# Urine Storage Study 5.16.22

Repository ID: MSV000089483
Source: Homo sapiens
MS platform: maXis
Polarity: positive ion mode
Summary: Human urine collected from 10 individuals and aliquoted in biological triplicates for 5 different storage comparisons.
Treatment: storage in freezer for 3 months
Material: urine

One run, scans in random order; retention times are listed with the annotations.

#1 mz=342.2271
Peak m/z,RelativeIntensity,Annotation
79.053,0.039,
81.070,0.165,C6H9+
85.028,1.000,C4H5O2+
86.032,0.031,
91.052,0.047,
93.068,0.108,
95.085,0.546,C7H11+
96.088,0.050,
105.071,0.071,
107.084,0.116,
117.070,0.031,
119.084,0.058,C9H11+
121.100,0.300,C9H13+
123.079,0.091,C8H11O+
123.116,0.077,C9H15+
129.075,0.046,
130.080,0.033,
135.116,0.302,C10H15+
136.119,0.049,
137.133,0.065,C10H17+
139.110,0.202,C9H15O+
144.101,0.269,C7H14NO2+
145.100,0.356,C11H13+
147.115,0.047,
153.127,0.105,C10H17O+
162.110,0.046,
163.112,0.391,C11H15O+
169.086,0.179,C9H13O3+
181.122,0.134,C11H17O2+
241.141,0.049,
267.160,0.048,
342.228,0.654,C18H32NO5+ precursor
-> acylcarnitine; CAR 11:2;O; C18H31NO5; [M+H]+. tR 3.4 min.

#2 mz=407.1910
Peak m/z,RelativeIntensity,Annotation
79.053,0.054,C6H7+
81.069,0.062,C6H9+
83.084,0.036,
93.069,0.151,C7H9+
95.012,0.042,C5H3O2+
95.085,0.047,C7H11+
99.079,0.108,C6H11O+
107.085,0.152,C8H11+
109.098,0.032,
111.044,0.103,C6H7O2+
111.078,0.039,
113.097,0.033,
114.066,0.065,
121.064,0.030,
121.099,0.097,
125.058,0.050,C7H9O2+
133.100,0.096,C10H13+
135.116,0.241,C10H15+
139.074,0.064,C8H11O2+
141.017,0.198,C6H5O4+
149.132,1.000,C11H17+
150.134,0.126,
159.117,0.064,C12H15+
167.142,0.196,C11H19O+
168.144,0.040,
177.126,0.170,C12H17O+
180.080,0.031,
195.137,0.259,C12H19O2+
207.089,0.160,
213.146,0.045,C12H21O3+
231.159,0.032,
233.115,0.038,
233.151,0.032,
235.098,0.030,
286.025,0.051,
302.021,0.070,
-> C18H31O10+; most likely C18H30O10 as [M+H]+. No structure assigned. tR 3.5 min.

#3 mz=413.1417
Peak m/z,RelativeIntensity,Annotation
120.065,0.038,C4H10NO3+
136.061,1.000,
137.063,0.049,
162.040,0.644,C6H4N5O+
163.043,0.095,
281.098,0.235,C10H13N6O4+
282.104,0.041,
-> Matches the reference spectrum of N6-Threonylcarbamoyladenosine. Formula C15H20N6O8, ion [M+H]+, structure CC(O)C(NC(=O)Nc1ncnc2c1ncn2C1OC(CO)C(O)C1O)C(=O)O. (Nucleosides, nucleotides, and analogues > Purine nucleosides). tR 2.2 min.

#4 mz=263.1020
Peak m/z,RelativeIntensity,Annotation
70.065,0.096,C4H8N+
84.042,0.069,
85.027,0.336,C4H5O2+
86.095,0.041,
91.054,0.274,C7H7+
95.048,0.055,C6H7O+
105.031,0.110,
116.069,0.126,C5H10NO2+
119.048,0.040,C8H7O+
120.080,0.493,C8H10N+
121.082,0.042,
123.042,0.058,
130.064,0.668,C9H8N+
131.070,0.063,
132.043,0.509,C8H6NO+
133.048,0.061,
144.991,0.039,
145.064,0.190,C10H9O+
152.068,0.055,
157.075,0.769,C10H9N2+
158.060,1.000,C10H8NO+
163.048,0.061,C8H7N2O2+
165.054,0.071,C9H9O3+
170.046,0.051,
175.086,0.720,C10H11N2O+
176.089,0.111,
185.068,0.046,
191.070,0.108,C11H11O3+
203.086,0.039,
204.061,0.041,
221.092,0.121,C11H13N2O3+
222.093,0.039,
226.109,0.040,
-> C13H15N2O4+; most likely C13H14N2O4 as [M+H]+. No structure assigned. tR 2.1 min.
Possible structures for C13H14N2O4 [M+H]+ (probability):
2-acetamido-3-(2-oxo-1,3-dihydroindol-3-yl)propanoic acid, CC(=O)NC(CC1C(=O)Nc2ccccc21)C(=O)O: 0.30
CC(=O)N1C(C(=O)O)CC2(O)c3ccccc3NC12: 0.15
something else: 0.55

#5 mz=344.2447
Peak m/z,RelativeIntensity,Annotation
67.054,0.035,
81.070,0.083,C6H9+
85.028,1.000,C4H5O2+
86.032,0.042,
86.096,0.546,C5H12N+
93.068,0.053,
95.086,0.122,C7H11+
105.068,0.048,
107.085,0.081,C8H11+
119.085,0.067,C9H11+
121.099,0.116,
123.117,0.178,C9H15+
135.116,0.142,C10H15+
137.131,0.032,
139.110,0.054,
141.018,0.059,C6H5O4+
144.101,0.280,C7H14NO2+
145.102,0.053,
147.116,0.118,C11H15+
148.119,0.031,
151.111,0.033,
153.127,0.071,C10H17O+
157.049,0.031,
163.110,0.057,C11H15O+
165.126,0.077,C11H17O+
199.181,0.281,
231.171,0.052,
267.158,0.158,C15H23O4+
268.163,0.032,
342.225,0.090,
344.242,0.637,C18H34NO5+ precursor
-> acylcarnitine; CAR 11:1;O; C18H33NO5; [M+H]+. The places of the oxygens and of any double bond are not determined. tR 3.4 min.

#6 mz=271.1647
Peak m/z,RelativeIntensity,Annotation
83.060,0.054,C4H7N2+
84.044,0.544,C4H6NO+
85.028,0.059,C4H5O2+
97.101,0.048,C7H13+
101.071,0.037,
125.095,0.081,C8H13O+
129.065,0.077,C5H9N2O2+
130.049,1.000,C5H8NO3+
131.051,0.057,
142.123,0.031,
147.075,0.120,C5H11N2O3+
-> C13H23N2O4+; most likely C13H22N2O4 as [M+H]+. No structure assigned. Likely class: Carboxylic acids and derivatives. tR 3.4 min.

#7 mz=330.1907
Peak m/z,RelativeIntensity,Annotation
60.080,0.050,C3H10N+
79.055,0.056,C6H7+
81.070,0.059,C6H9+
85.028,0.697,C4H5O2+
93.068,0.031,
95.084,0.274,C7H11+
105.032,0.036,
105.070,0.100,C8H9+
107.048,0.039,
109.064,0.066,C7H9O+
123.079,1.000,C8H11O+
123.117,0.035,
124.082,0.095,
125.059,0.067,C7H9O2+
133.065,0.117,C9H9O+
144.102,0.195,C7H14NO2+
148.075,0.031,
149.060,0.076,
149.103,0.046,
151.074,0.683,C9H11O2+
152.076,0.092,
153.101,0.093,
154.085,0.045,C8H12NO2+
157.085,0.039,
169.085,0.115,C9H13O3+
187.141,0.031,
225.109,0.036,
253.106,0.102,C13H17O5+
330.191,0.586,C16H28NO6+ precursor
-> [M+H]+ of CAR 9:2;O2, C16H27NO6 (rule-based lipid annotation). tR 2.6 min.

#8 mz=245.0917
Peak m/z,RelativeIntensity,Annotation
115.053,0.244,C9H7+
142.064,0.215,C10H8N+
170.059,1.000,C11H8NO+
171.062,0.114,
-> C13H13N2O3+; most likely C13H12N2O3 as [M+H]+. No structure assigned. Likely class: Carboxylic acids and derivatives. tR 3.4 min.
Possible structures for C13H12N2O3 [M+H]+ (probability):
Indolyl-3-acryloylglycine, O=C(O)CNC(=O)C=Cc1c[nH]c2ccccc12: 0.30
2-[3-(1H-indol-2-yl)prop-2-enoylamino]acetic acid, O=C(O)CNC(=O)C=Cc1cc2ccccc2[nH]1: 0.18
something else: 0.52

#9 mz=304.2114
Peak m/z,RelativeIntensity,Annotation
71.049,0.039,
83.087,0.045,
85.028,1.000,C4H5O2+
86.034,0.031,
91.053,0.055,C7H7+
97.099,0.034,
99.078,0.034,
103.040,0.031,
105.070,0.089,
115.054,0.034,
117.068,0.034,
119.084,0.094,C9H11+
120.087,0.031,
125.095,0.072,C8H13O+
129.068,0.054,
130.065,0.055,C9H8N+
131.085,0.042,C10H11+
133.102,0.045,
141.071,0.030,
143.087,0.069,
144.101,0.280,C7H14NO2+
145.050,0.115,
145.100,0.040,
147.079,0.118,C10H11O+
159.086,0.034,
161.097,0.205,
170.060,0.140,
171.064,0.043,
189.092,0.060,
191.104,0.031,
227.129,0.081,
245.137,0.030,
302.196,0.141,
304.211,0.487,C15H30NO5+ precursor
-> Lipid: CAR 8:0;O (C15H29NO5, [M+H]+). The places of the oxygens and of any double bond are not determined. tR 3.2 min.

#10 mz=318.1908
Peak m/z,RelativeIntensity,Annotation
69.069,0.067,C5H9+
77.008,0.050,
83.085,0.135,C6H11+
85.028,1.000,C4H5O2+
86.033,0.095,
93.070,0.052,C7H9+
95.048,0.037,
103.057,0.060,
109.100,0.057,C8H13+
111.081,0.130,
114.065,0.046,
121.062,0.079,
125.021,0.072,
129.069,0.044,C10H9+
129.089,0.049,
130.064,0.987,C9H8N+
131.067,0.103,
131.085,0.057,C10H11+
135.042,0.038,
135.078,0.042,
139.074,0.401,C8H11O2+
141.020,0.046,
141.091,0.090,C8H13O2+
144.101,0.172,C7H14NO2+
157.085,0.528,C8H13O3+
173.136,0.040,
175.099,0.120,
176.070,0.188,
176.105,0.046,
182.045,0.037,
209.043,0.067,
231.093,0.040,
241.105,0.079,C12H17O5+
259.117,0.073,C12H19O6+
260.097,0.060,
318.190,0.414,C15H28NO6+ precursor
-> [M+H]+ of CAR 8:1;O2, C15H27NO6 (rule-based lipid annotation). tR 2.5 min.

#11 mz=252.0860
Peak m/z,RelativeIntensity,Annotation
89.038,0.116,C7H5+
117.033,0.459,C8H5O+
118.035,0.032,
134.035,0.078,
145.027,1.000,C9H5O2+
146.030,0.083,
149.059,0.328,C9H9O2+
177.053,0.563,C10H9O3+
178.057,0.043,
-> The ion is C12H14NO5+. tR 2.6 min.

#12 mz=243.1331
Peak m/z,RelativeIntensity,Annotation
84.044,0.761,C4H6NO+
85.029,0.122,
107.049,0.065,C7H7O+
114.087,0.071,
129.065,0.167,C5H9N2O2+
130.049,1.000,C5H8NO3+
131.049,0.207,C9H7O+
147.078,0.150,
163.075,0.080,C10H11O2+
164.069,0.050,C9H10NO2+
197.128,0.064,C10H17N2O2+
-> C11H19N2O4+; most likely C11H18N2O4 as [M+H]+. No structure assigned. Likely class: Carboxylic acids and derivatives. tR 2.0 min.
Possible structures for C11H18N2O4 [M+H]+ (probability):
5-amino-2-(hex-2-enoylamino)-5-oxopentanoic acid, CCCC=CC(=O)NC(CCC(N)=O)C(=O)O (in silico): 0.19
something else: 0.81

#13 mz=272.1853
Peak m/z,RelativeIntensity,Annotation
83.085,0.127,C6H11+
84.044,0.031,
85.028,1.000,C4H5O2+
86.032,0.050,
93.068,0.031,
96.089,0.037,
129.094,0.058,
130.051,0.071,
135.042,0.073,C8H7O2+
144.101,0.105,C7H14NO2+
170.059,0.038,
213.110,0.158,C11H17O4+
227.118,0.036,
272.185,0.158,C14H26NO4+ precursor
-> Fragments are those of a acylcarnitine. Mass fits CAR 7:1, C14H25NO4, as [M+H]+. Double-bond position and branching are not determined. tR 3.0 min.

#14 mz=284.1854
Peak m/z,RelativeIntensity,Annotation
79.054,0.030,
81.071,0.038,
85.028,1.000,C4H5O2+
86.032,0.044,
93.068,0.065,
95.086,0.182,
96.088,0.035,
105.068,0.081,C8H9+
107.084,0.071,C8H11+
119.084,0.034,
123.079,0.037,
131.085,0.080,C10H11+
133.102,0.037,
134.096,0.045,C9H12N+
144.101,0.102,C7H14NO2+
145.101,0.083,C11H13+
151.075,0.036,
154.062,0.035,
155.083,0.079,
157.099,0.063,
159.115,0.051,C12H15+
165.053,0.036,
169.100,0.090,C13H13+
183.116,0.116,C14H15+
195.115,0.051,C15H15+
197.082,0.156,
197.131,0.065,
198.082,0.031,
211.148,0.064,
215.121,0.030,
239.178,0.123,
284.187,0.090,C15H26NO4+ precursor
-> [M+H]+ of CAR 8:2, C15H25NO4 (rule-based lipid annotation). Double-bond position and branching are not determined. tR 3.2 min.

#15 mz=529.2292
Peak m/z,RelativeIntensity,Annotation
84.044,0.045,C4H6NO+
91.054,0.037,
129.065,0.125,C5H9N2O2+
130.049,1.000,C5H8NO3+
131.052,0.063,
136.075,0.145,C8H10NO+
147.076,0.188,C5H11N2O3+
219.112,0.030,
247.107,0.056,C13H15N2O3+
248.092,0.101,C16H12N2O+•
265.118,0.466,C13H17N2O4+
266.121,0.078,
268.154,0.140,C14H22NO4+
-> The ion is C26H33N4O8+. Likely class: Carboxylic acids and derivatives. tR 1.7 min.
Possible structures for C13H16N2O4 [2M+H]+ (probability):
Phenylacetylglutamine, NC(=O)CCC(NC(=O)Cc1ccccc1)C(=O)O: 0.30
something else: 0.70
